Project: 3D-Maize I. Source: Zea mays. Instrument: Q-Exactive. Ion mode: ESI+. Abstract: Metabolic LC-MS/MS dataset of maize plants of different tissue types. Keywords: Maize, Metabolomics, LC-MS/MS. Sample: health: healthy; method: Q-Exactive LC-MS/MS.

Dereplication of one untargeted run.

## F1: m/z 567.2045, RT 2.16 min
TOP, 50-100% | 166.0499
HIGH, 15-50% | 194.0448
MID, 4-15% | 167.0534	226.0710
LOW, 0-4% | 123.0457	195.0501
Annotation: C22H35N2O15+; most likely C22H31NO15 as [M+NH4]+. No structure assigned. Confidence 0.99.
Assigned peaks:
m/z 166.0499 C8H8NO3+
m/z 194.0448 C9H8NO4+
m/z 226.0710 C10H12NO5+
Ranked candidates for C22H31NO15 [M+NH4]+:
COc1ccc2c(c1)OC(OC1OC(CO)C(O)C(OC3OC(CO)C(O)C(O)C3O)C1O)C(=O)N2OC (in silico) 7%
COc1ccc2c(c1)OC(OC1OC(COC3OC(CO)C(O)C(O)C3O)C(O)C(O)C1O)C(=O)N2OC (in silico) 5%
COc1ccc2c(c1)OC(OC1OC(CO)C(OC3OC(CO)C(O)C(O)C3O)C(O)C1O)C(=O)N2OC (in silico) 4%
something else 84%

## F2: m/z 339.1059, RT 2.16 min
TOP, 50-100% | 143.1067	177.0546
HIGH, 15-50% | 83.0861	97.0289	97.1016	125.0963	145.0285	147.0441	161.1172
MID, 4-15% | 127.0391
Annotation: Composition C16H19O8+; not identified further. Confidence 1.00.
Assigned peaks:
m/z 83.0861 C6H11+
m/z 97.0289 C5H5O2+
m/z 97.1016 C7H13+
m/z 125.0963 C8H13O+
m/z 127.0391 C6H7O3+
m/z 143.1067 C8H15O2+ (C8H4O6 lost)
m/z 145.0285 C9H5O2+ (C7H14O6 lost)
m/z 147.0441 C9H7O2+ (C7H12O6 lost)
m/z 177.0546 C10H9O3+ (C6H10O5 lost)

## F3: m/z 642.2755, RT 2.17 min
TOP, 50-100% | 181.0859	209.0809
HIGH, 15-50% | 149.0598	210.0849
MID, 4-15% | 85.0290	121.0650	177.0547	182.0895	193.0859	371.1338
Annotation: C30H44NO14+; most likely C30H40O14 as [M+NH4]+. No structure assigned. Confidence 0.99.
Assigned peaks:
m/z 85.0290 C4H5O2+
m/z 121.0650 C8H9O+
m/z 149.0598 C9H9O2+
m/z 177.0547 C10H9O3+
m/z 181.0859 C10H13O3+
m/z 193.0859 C11H13O3+
m/z 209.0809 C11H13O4+
m/z 371.1338 C17H23O9+

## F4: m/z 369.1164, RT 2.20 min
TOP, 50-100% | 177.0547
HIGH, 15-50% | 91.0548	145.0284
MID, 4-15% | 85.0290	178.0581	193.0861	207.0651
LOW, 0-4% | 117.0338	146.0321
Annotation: C17H21O9+; most likely C17H20O9 as [M+H]+. No structure assigned. Confidence 0.98.
Assigned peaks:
m/z 85.0290 C4H5O2+
m/z 91.0548 C7H7+
m/z 145.0284 C9H5O2+
m/z 177.0547 C10H9O3+ (C7H12O6 lost)
m/z 193.0861 C11H13O3+ (C6H8O6 lost)
m/z 207.0651 C11H11O4+ (C6H10O5 lost)
Ranked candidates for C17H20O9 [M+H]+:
3-O-Feruloylquinic acid, COc1cc(C=CC(=O)OC2CC(O)(C(=O)O)CC(O)C2O)ccc1O 5%
4-Feruloylquinic acid, COc1cc(C=CC(=O)OC2C(O)CC(O)(C(=O)O)CC2O)ccc1O 5%
something else 90%

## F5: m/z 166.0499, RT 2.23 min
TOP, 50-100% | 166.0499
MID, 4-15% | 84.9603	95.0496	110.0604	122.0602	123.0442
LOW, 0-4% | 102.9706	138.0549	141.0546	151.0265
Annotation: Composition C8H8NO3+; not identified further. May be an in-source fragment. Confidence 1.00.
Assigned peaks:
m/z 95.0496 C6H7O+ (C2HNO2 lost)
m/z 110.0604 C6H8NO+ (C2O2 lost)
m/z 122.0602 C7H8NO+ (CO2 lost)
m/z 123.0442 C7H7O2+ (HNCO lost)
m/z 138.0549 C7H8NO2+ (CO lost)
m/z 151.0265 C7H5NO3+•
m/z 166.0499 C8H8NO3+ (precursor)

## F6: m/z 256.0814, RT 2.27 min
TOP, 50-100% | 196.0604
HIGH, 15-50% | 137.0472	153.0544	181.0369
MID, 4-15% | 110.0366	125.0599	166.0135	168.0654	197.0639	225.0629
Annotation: C11H14NO6+; most likely C11H13NO6 as [M+H]+. No structure assigned. Confidence 0.98.
Assigned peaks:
m/z 125.0599 C7H9O2+ (C4H5NO4 lost)
m/z 137.0472 C7H7NO2+•
m/z 153.0544 C8H9O3+ (C3H5NO3 lost)
m/z 166.0135 C7H4NO4+ (C4H10O2 lost)
m/z 168.0654 C8H10NO3+ (C3H4O3 lost)
m/z 181.0369 C8H7NO4+•
m/z 196.0604 C9H10NO4+ (C2H4O2 lost)

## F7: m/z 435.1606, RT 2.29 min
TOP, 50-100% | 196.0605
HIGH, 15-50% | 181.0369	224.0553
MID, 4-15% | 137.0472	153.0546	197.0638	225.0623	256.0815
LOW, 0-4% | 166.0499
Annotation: C17H27N2O11+; most likely C17H23NO11 as [M+NH4]+. No structure assigned. Confidence 0.95.
Assigned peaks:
m/z 153.0546 C8H9O3+
m/z 181.0369 C8H7NO4+•
m/z 196.0605 C9H10NO4+
m/z 224.0553 C10H10NO5+
m/z 256.0815 C11H14NO6+ (C6H13NO5 lost)
Ranked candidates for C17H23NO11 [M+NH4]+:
HDM2BOA-glucoside, COc1ccc2c(c1OC)OC(OC1OC(CO)C(O)C(O)C1O)C(=O)N2OC 48%
something else 52%

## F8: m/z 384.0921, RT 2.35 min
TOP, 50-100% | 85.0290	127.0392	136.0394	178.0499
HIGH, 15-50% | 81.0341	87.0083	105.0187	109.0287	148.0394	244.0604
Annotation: Composition C16H18NO10+; not identified further. Confidence 0.94.
Assigned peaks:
m/z 81.0341 C5H5O+
m/z 85.0290 C4H5O2+
m/z 87.0083 C3H3O3+
m/z 105.0187 C3H5O4+
m/z 109.0287 C6H5O2+
m/z 127.0392 C6H7O3+
m/z 136.0394 C7H6NO2+
m/z 148.0394 C8H6NO2+
m/z 178.0499 C9H8NO3+
m/z 244.0604 C13H10NO4+ (C3H8O6 lost)

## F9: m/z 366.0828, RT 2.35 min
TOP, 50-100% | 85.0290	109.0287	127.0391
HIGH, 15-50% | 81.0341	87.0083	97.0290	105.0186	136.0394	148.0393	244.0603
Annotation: Ion formula probably C16H16NO9+. Another ion of the same compound would help confirm this. Confidence 0.79.
Assigned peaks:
m/z 81.0341 C5H5O+
m/z 85.0290 C4H5O2+
m/z 87.0083 C3H3O3+
m/z 97.0290 C5H5O2+
m/z 105.0186 C3H5O4+
m/z 109.0287 C6H5O2+
m/z 127.0391 C6H7O3+
m/z 136.0394 C7H6NO2+
m/z 148.0393 C8H6NO2+
m/z 244.0603 C13H10NO4+ (C3H6O5 lost)

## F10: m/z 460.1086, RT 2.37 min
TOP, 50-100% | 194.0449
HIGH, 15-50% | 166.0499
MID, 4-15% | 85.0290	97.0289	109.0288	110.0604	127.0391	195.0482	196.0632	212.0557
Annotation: Composition C18H22NO13+; not identified further. Confidence 1.00.
Assigned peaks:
m/z 85.0290 C4H5O2+
m/z 97.0289 C5H5O2+
m/z 109.0288 C6H5O2+
m/z 110.0604 C6H8NO+
m/z 127.0391 C6H7O3+
m/z 166.0499 C8H8NO3+
m/z 194.0449 C9H8NO4+
m/z 212.0557 C9H10NO5+

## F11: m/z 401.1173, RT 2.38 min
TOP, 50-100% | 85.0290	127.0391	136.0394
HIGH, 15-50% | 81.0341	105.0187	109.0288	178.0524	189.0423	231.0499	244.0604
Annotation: C16H21N2O10+; most likely C16H17NO10 as [M+NH4]+. No structure assigned. Confidence 0.93.
Assigned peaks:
m/z 81.0341 C5H5O+
m/z 85.0290 C4H5O2+
m/z 105.0187 C3H5O4+
m/z 109.0288 C6H5O2+
m/z 127.0391 C6H7O3+
m/z 136.0394 C7H6NO2+
m/z 189.0423 C10H7NO3+•
m/z 231.0499 C9H11O7+ (C7H10N2O3 lost)
m/z 244.0604 C13H10NO4+ (C3H11NO6 lost)

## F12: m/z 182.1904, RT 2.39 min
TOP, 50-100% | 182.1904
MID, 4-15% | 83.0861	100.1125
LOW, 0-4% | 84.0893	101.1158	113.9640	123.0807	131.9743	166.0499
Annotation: Composition C12H24N+; not identified further. Confidence 1.00.
Assigned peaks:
m/z 83.0861 C6H11+ (C6H13N lost)
m/z 100.1125 C6H14N+ (C6H10 lost)
m/z 182.1904 C12H24N+ (precursor)
